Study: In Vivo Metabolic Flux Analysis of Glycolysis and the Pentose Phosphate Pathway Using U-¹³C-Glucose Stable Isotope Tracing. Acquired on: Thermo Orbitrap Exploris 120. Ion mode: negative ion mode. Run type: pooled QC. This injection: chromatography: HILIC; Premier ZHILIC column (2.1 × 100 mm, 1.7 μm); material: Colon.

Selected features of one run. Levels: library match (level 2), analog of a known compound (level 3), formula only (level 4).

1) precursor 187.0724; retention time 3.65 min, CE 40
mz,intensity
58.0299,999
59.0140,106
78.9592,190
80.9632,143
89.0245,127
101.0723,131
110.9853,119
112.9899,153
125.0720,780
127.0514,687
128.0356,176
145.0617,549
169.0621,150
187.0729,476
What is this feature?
Neutral losses: C5H7NO3 (pyroglutamic acid) to 58.0299. C7H12N2O4, seen as [M-H]-. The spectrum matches Aceglutamide, CC(=O)NC(CCC(N)=O)C(=O)O (MSI level 2).

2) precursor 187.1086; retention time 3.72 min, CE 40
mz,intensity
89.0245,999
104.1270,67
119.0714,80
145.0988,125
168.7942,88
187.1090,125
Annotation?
Fragments: 145.0988 C6H13N2O2-, 89.0245 C3H5O3-. Likely formula C8H16N2O3 ([M-H]-, ion C8H15N2O3-).
Structure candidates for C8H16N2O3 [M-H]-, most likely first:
- N-alpha-acetyllysine, CC(=O)NC(CCCCN)C(=O)O 0.30
- other 0.70

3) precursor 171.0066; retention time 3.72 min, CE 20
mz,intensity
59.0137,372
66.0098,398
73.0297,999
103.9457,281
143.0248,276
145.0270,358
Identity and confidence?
The ion is C4H8ClO5-. This ion alone may not settle the call.

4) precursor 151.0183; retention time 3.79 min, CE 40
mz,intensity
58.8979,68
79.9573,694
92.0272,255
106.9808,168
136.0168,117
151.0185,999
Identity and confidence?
Likely formula C3H8N2O3S ([M-H]-, ion C3H7N2O3S-). Class: Organic sulfonic acids and derivatives.
Structure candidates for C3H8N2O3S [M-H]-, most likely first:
- N=CNCCS(=O)(=O)O (in silico) 0.10
- CN=NCCS(=O)(=O)O (in silico) 0.07
- other 0.83

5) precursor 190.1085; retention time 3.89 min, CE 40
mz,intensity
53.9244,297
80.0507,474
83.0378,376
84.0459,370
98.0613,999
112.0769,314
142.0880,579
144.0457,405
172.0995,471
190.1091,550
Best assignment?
Assigned ions: 142.0880 C7H12NO2-, 98.0613 C5H8NO-, 80.0507 C5H6N-. The ion is C8H16NO4-.
Structure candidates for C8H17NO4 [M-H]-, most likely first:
- 6-(2-hydroxyethyl)-5-(hydroxymethyl)piperidine-3,4-diol, OCCC1NCC(O)C(O)C1CO 0.14
- [3,4,4-tris(hydroxymethyl)pyrrolidin-3-yl]methanol, OCC1(CO)CNCC1(CO)CO 0.09
- OCCC1CC(O)C(O)C(CO)N1 (in silico) 0.05
- other 0.72

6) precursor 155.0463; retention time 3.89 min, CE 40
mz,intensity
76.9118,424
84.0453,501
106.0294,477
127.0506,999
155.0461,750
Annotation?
Fragments: 127.0506 C5H7N2O2-, 84.0453 C4H6NO-. The ion is C6H7N2O3-.

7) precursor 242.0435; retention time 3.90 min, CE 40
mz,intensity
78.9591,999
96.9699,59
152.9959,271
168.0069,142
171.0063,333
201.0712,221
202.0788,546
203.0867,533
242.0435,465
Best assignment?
Main product ions: 171.0063 C3H8O6P-, 152.9959 C3H6O5P-, 78.9591 O3P-. The ion is C6H13NO7P-. Class: Glycerophospholipids.

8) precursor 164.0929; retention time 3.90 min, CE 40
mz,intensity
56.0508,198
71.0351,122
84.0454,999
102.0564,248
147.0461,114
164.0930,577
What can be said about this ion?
Main product ions: 102.0564 C4H8NO2-, 84.0454 C4H6NO-, 56.0508 C3H6N-. Ion formula probably C6H14NO4-.

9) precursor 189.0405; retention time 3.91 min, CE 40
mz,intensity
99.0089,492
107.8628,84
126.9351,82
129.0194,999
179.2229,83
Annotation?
Main product ions: 129.0194 C5H5O4-, 99.0089 C4H3O3-. The ion is C7H9O6-.

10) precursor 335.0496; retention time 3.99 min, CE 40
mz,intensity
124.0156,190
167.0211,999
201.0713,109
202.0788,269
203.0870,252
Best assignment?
Fragment formulas: 167.0211 C5H3N4O3-, 124.0156 C4H2N3O2-. The ion is C10H7N8O6-.

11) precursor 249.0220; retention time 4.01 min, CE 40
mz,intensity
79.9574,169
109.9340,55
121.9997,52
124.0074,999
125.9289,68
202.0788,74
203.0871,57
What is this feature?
The ion is C4H13N2O6S2-.

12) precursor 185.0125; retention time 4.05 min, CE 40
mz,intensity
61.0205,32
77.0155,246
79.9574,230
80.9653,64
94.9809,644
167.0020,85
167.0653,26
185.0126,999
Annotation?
Peaks explained: 167.0020 C4H7O5S-, 94.9809 CH3O3S-, 80.9653 HO3S-. Likely formula C4H10O6S ([M-H]-, ion C4H9O6S-).
Structure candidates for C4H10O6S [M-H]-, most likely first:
- O=S(=O)(O)CC(O)C(O)CO (in silico) 0.16
- 2,3-dihydroxypropoxymethanesulfonic acid, O=S(=O)(O)COCC(O)CO 0.06
- O=S(=O)(O)C(CO)C(O)CO (in silico) 0.04
- other 0.74

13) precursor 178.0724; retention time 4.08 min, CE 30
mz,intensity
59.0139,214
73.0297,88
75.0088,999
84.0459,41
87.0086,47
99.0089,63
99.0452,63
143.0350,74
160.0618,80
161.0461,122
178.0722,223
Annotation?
Likely formula C6H13NO5 ([M-H]-, ion C6H12NO5-).
Structure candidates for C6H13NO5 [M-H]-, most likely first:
- 5-amino-2,3,4-trihydroxyhexanoic acid, CC(N)C(O)C(O)C(O)C(=O)O 0.36
- 4-amino-2,3,5-trihydroxyhexanoic acid, CC(O)C(N)C(O)C(O)C(=O)O 0.03
- other 0.61

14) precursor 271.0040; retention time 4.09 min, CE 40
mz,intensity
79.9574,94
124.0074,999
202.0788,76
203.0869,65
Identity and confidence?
The ion is C4H12N2NaO6S2-. This ion alone may not settle the call.

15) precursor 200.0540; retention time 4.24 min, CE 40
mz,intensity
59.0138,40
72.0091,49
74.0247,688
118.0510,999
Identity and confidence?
The ion is C6H11NNaO5-. This ion alone may not settle the call.

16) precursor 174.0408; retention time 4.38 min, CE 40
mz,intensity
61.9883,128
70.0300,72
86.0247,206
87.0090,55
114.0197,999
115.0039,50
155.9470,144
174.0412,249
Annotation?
Main product ions: 114.0197 C4H4NO3-, 87.0090 C3H3O3-, 86.0247 C3H4NO2-, 70.0300 C3H4NO-. The ion is C6H8NO5-.

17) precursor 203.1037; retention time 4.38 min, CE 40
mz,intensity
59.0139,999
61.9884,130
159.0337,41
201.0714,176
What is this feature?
The ion is C8H15N2O4-.

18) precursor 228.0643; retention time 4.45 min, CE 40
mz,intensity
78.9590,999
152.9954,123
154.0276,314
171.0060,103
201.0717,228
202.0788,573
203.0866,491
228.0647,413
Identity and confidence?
Peaks explained: 154.0276 C3H9NO4P-, 78.9590 O3P-. The ion is C6H15NO6P-.

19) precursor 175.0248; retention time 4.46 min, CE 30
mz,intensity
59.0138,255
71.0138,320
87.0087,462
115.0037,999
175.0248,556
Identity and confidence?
Marker ions: 59.0138 acetate or sugar cross-ring ion. Ascorbic acid, C6H8O6, [M-H]-, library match (level 2). SMILES O=C1OC(C(O)CO)C(O)=C1O The isomer OCC(O)c1oc(O)c(O)c1O fits about as well.

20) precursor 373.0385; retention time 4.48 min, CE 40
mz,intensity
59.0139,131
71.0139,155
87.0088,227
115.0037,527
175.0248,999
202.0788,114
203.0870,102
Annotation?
The ion is C12H14NaO12-. This ion alone may not settle the call.

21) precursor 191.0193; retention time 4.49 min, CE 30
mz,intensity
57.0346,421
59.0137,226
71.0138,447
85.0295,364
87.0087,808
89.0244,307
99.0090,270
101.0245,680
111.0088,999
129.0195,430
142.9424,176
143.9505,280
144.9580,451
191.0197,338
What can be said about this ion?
Peaks explained: 111.0088 C5H3O3-, 101.0245 C4H5O3-, 87.0087 C3H3O3-, 71.0138 C3H3O2-. Likely formula C6H8O7 ([M-H]-, ion C6H7O7-).
Structure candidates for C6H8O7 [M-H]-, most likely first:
- O=C(O)C(=O)C(=O)C(O)C(O)CO 0.38
- other 0.62

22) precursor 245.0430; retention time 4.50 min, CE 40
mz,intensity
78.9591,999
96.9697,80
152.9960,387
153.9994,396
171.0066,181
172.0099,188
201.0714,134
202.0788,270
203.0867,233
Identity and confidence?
Assigned ions: 171.0066 C3H8O6P-, 152.9960 C3H6O5P-, 96.9697 H2O4P-, 78.9591 O3P-. The ion is C6H14O8P-.

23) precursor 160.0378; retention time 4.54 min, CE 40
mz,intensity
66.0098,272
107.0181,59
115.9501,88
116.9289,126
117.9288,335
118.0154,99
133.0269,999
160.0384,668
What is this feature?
Likely formula C5H3N7 ([M-H]-, ion C5H2N7-).
Structure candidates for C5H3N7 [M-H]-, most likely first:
- N#CNc1nc(N)nc(C#N)n1 (in silico) 0.13
- [4-(cyanoamino)-1,3,5-triazin-2-yl]cyanamide, N#CNc1ncnc(NC#N)n1 0.06
- N#Cc1nnc2ncnn2c1N 0.04
- N#Cc1nc(-n2cnnc2)n[nH]1 (in silico) 0.03
- other 0.74

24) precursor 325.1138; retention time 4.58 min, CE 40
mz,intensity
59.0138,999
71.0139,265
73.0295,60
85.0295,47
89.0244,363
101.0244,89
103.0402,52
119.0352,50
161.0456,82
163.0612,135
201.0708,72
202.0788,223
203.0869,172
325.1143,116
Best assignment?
Fragments: 163.0612 C6H11O5-, 89.0244 C3H5O3-, 71.0139 C3H3O2-, 59.0138 C2H3O2-. The ion is C12H21O10-.

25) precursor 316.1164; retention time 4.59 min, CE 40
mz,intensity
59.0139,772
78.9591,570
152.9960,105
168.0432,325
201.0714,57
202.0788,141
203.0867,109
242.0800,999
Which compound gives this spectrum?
Fragments: 242.0800 C7H17NO6P-, 78.9591 O3P-, 59.0139 C2H3O2-. The ion is C10H23NO8P-. Class: Glycerophospholipids.

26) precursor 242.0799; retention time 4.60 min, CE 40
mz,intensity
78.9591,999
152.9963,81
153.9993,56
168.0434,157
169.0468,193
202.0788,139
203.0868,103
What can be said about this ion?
The ion is C7H17NO6P-.

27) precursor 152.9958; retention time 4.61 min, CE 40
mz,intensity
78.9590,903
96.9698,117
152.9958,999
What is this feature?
Fragment formulas: 96.9698 H2O4P-, 78.9590 O3P-. The ion is C3H6O5P-.

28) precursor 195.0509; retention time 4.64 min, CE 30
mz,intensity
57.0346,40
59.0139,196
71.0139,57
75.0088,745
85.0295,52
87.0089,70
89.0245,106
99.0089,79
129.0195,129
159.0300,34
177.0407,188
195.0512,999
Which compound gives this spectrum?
Main product ions: 177.0407 C6H9O6-, 129.0195 C5H5O4-, 99.0089 C4H3O3-, 89.0245 C3H5O3-, 75.0088 C2H3O3-, 59.0139 C2H3O2-. Tentative: Gluconic acid (C6H12O7, [M-H]-), O=C(O)C(O)C(O)C(O)C(O)CO, or a close isomer. Belongs to Organic oxygen compounds > Organooxygen compounds.

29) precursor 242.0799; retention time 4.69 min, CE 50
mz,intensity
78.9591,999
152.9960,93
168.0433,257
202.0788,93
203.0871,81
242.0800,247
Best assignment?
Main product ions: 168.0433 C4H11NO4P-, 78.9591 O3P-. The ion is C7H17NO6P-.

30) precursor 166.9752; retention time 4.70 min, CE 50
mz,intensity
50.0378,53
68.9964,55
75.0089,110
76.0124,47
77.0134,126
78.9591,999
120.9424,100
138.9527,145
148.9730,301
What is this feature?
Main product ions: 78.9591 O3P-, 75.0089 C2H3O3-. Likely formula C3H5O6P ([M-H]-, ion C3H4O6P-).
Structure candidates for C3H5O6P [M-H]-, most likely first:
- Phosphoenolpyruvate, C=C(OP(=O)(O)O)C(=O)O 0.15
- phosphono 2-oxopropanoate, CC(=O)C(=O)OP(=O)(O)O 0.05
- phosphono prop-2-eneperoxoate, C=CC(=O)OOP(=O)(O)O 0.04
- other 0.76

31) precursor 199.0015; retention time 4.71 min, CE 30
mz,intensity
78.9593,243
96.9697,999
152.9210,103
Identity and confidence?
Main product ions: 96.9697 H2O4P-, 78.9593 O3P-. The ion is C4H8O7P-.

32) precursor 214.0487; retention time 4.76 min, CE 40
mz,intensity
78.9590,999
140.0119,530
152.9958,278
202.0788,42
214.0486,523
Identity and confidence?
Assigned ions: 140.0119 C2H7NO4P-, 78.9590 O3P-. The ion is C5H13NO6P-.

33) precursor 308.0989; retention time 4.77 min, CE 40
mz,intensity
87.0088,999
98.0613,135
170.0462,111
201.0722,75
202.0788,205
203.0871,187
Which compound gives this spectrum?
Peaks explained: 170.0462 C7H8NO4-, 98.0613 C5H8NO-, 87.0088 C3H3O3-. Neutral formula C11H19NO9 ([M-H]-); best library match N-acetylneuraminate, SMILES CC(=O)NC1C(O)CC(O)(C(=O)O)OC1C(O)C(O)CO. The isomer Aceneuramic acid (CC(=O)NC(C(O)CC(=O)C(=O)O)C(O)C(O)C(O)CO) fits about as well. Belongs to Organooxygen compounds.
